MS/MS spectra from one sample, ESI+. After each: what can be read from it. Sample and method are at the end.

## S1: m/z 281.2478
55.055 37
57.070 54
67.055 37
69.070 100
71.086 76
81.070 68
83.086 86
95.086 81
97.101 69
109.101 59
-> Composition C18H33O2+; not identified further. Class: Fatty Acyls. Estimated probability 1.00. Retention time: 6.0 min.
Peak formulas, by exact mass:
- 109.101 C8H13+
- 97.101 C7H13+
- 95.086 C7H11+
- 83.086 C6H11+
- 81.070 C6H9+
- 71.086 C5H11+
- 69.070 C5H9+
- 67.055 C5H7+
- 57.070 C4H9+
- 55.055 C4H7+

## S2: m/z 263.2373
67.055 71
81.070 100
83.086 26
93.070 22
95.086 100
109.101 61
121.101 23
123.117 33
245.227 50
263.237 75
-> Composition C18H31O+; not identified further. Class: Fatty Acyls. Estimated probability 1.00. Retention time: 6.2 min.
Peak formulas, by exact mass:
- 263.237 precursor
- 245.227 C18H29+ (H2O lost)
- 123.117 C9H15+
- 121.101 C9H13+
- 109.101 C8H13+
- 95.086 C7H11+
- 93.070 C7H9+
- 83.086 C6H11+
- 81.070 C6H9+
- 67.055 C5H7+

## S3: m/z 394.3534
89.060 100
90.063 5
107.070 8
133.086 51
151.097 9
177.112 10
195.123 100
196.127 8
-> Likely formula C21H44O5 ([M+NH4]+, ion C21H48NO5+). Class: Organooxygen compounds. Estimated probability 0.98. Retention time: 6.2 min.
Peak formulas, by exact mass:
- 195.123 C8H19O5+
- 151.097 C6H15O4+
- 107.070 C4H11O3+
Structure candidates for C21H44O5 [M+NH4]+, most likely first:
- 13% 2-[2-[2-(2-tridecoxyethoxy)ethoxy]ethoxy]ethanol, CCCCCCCCCCCCCOCCOCCOCCOCCO
- 6% 2-[2-[2-(2-tridecan-7-yloxyethoxy)ethoxy]ethoxy]ethanol, CCCCCCC(CCCCCC)OCCOCCOCCOCCO
- 4% CCCCCCCCCCCC(C)OCCOCCOCCOCCO (in silico)
- 77% not listed

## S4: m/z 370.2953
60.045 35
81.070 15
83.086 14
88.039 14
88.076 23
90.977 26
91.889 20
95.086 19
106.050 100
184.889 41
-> Composition C21H40NO4+; not identified further. Estimated probability 1.00. Retention time: 6.0 min.
Peak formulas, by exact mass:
- 106.050 C3H8NO3+
- 95.086 C7H11+
- 88.076 C4H10NO+
- 88.039 C3H6NO2+
- 83.086 C6H11+
- 81.070 C6H9+
- 60.045 C2H6NO+

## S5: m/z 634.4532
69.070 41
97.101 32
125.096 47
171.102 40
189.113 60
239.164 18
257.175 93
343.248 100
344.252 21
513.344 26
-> Likely formula C33H60O10 ([M+NH4]+, ion C33H64NO10+). Estimated probability 0.94. Retention time: 6.1 min.
Peak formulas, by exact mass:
- 343.248 C19H35O5+
- 257.175 C14H25O4+
- 239.164 C14H23O3+
- 189.113 C9H17O4+
- 171.102 C9H15O3+
- 125.096 C8H13O+
- 97.101 C7H13+
- 69.070 C5H9+

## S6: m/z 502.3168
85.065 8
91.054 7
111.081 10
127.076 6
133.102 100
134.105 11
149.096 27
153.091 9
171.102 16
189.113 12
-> C29H40O6, [M+NH4]+: CCCc1ccc(C2OC(C(O)CO)C3OC(c4ccc(CCC)cc4)OC(CCC)C3O2)cc1 or an isomer (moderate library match). Retention time: 6.2 min.
Peak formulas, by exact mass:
- 189.113 C9H17O4+
- 171.102 C9H15O3+
- 153.091 C9H13O2+
- 149.096 C10H13O+
- 133.102 C10H13+
- 91.054 C7H7+
- 85.065 C5H9O+

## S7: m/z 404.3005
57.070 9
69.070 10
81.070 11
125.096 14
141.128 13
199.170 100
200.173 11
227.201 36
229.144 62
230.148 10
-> Likely formula C21H38O6 ([M+NH4]+, ion C21H42NO6+). Class: Fatty Acyls. Estimated probability 0.98. Retention time: 6.0 min.
Peak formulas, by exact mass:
- 229.144 C12H21O4+
- 227.201 C14H27O2+
- 199.170 C12H23O2+
- 141.128 C9H17O+
- 125.096 C8H13O+
- 81.070 C6H9+
- 69.070 C5H9+
- 57.070 C4H9+
Structure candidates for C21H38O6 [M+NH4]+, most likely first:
- 7% CCCCCCCCC(=O)OCC(C)OC(=O)CCCCCCCC(=O)O (in silico)
- 5% CCCCCCCCC(=O)OCCCOC(=O)CCCCCCCC(=O)O (in silico)
- 3% CCCCCCCCC(=O)OC(C)COC(=O)CCCCCCCC(=O)O (in silico)
- 85% not listed

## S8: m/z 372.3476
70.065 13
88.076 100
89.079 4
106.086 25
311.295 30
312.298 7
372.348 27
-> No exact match. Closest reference: Lauryl diethanolamide, CCCCCCCCCCCC(=O)N(CCO)CCO ([M+H]+ 288.2533), shifted by +84.0939 (+C6H12). 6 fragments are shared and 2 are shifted. Formula C22H45NO3, [M+H]+. Suggests C6H12 more (longer chain). Treat the relationship as a lead only. Retention time: 6.1 min.
Peak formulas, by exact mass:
- 372.348 precursor
- 311.295 C20H39O2+ (C2H7NO lost)
- 106.086 C4H12NO2+
- 88.076 C4H10NO+
- 70.065 C4H8N+

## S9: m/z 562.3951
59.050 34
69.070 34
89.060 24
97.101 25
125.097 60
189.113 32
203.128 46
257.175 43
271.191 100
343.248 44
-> Likely formula C29H52O9 ([M+NH4]+, ion C29H56NO9+). Class: Fatty Acyls. Estimated probability 0.98. Retention time: 6.1 min.
Peak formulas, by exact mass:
- 343.248 C19H35O5+
- 271.191 C15H27O4+
- 257.175 C14H25O4+
- 203.128 C10H19O4+
- 189.113 C9H17O4+
- 125.097 C8H13O+
- 97.101 C7H13+
- 89.060 C4H9O2+
- 69.070 C5H9+
- 59.050 C3H7O+

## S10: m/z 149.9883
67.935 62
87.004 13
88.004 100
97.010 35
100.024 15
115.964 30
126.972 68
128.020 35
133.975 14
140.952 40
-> No confident match or formula. Retention time: 5.9 min.

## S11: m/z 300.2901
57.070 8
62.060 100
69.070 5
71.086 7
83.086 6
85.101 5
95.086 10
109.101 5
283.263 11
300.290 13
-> C18H37NO2, seen as [M+H]+. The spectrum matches Palmitoylethanolamide, CCCCCCCCCCCCCCCC(=O)NCCO (MSI level 2). Chain, branch and double-bond positions are not determined. Belongs to Organic acids and derivatives > Carboximidic acids and derivatives. Retention time: 6.1 min.
Peak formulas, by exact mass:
- 300.290 precursor
- 283.263 C18H35O2+ (NH3 lost)
- 109.101 C8H13+
- 95.086 C7H11+
- 85.101 C6H13+
- 83.086 C6H11+
- 71.086 C5H11+
- 69.070 C5H9+
- 62.060 C2H8NO+
- 57.070 C4H9+

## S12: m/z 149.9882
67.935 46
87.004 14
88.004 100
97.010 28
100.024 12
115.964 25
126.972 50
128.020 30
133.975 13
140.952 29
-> Unassigned. Retention time: 6.1 min.

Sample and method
Organism or sample type: Homo sapiens
MS platform: Q Exactive
Study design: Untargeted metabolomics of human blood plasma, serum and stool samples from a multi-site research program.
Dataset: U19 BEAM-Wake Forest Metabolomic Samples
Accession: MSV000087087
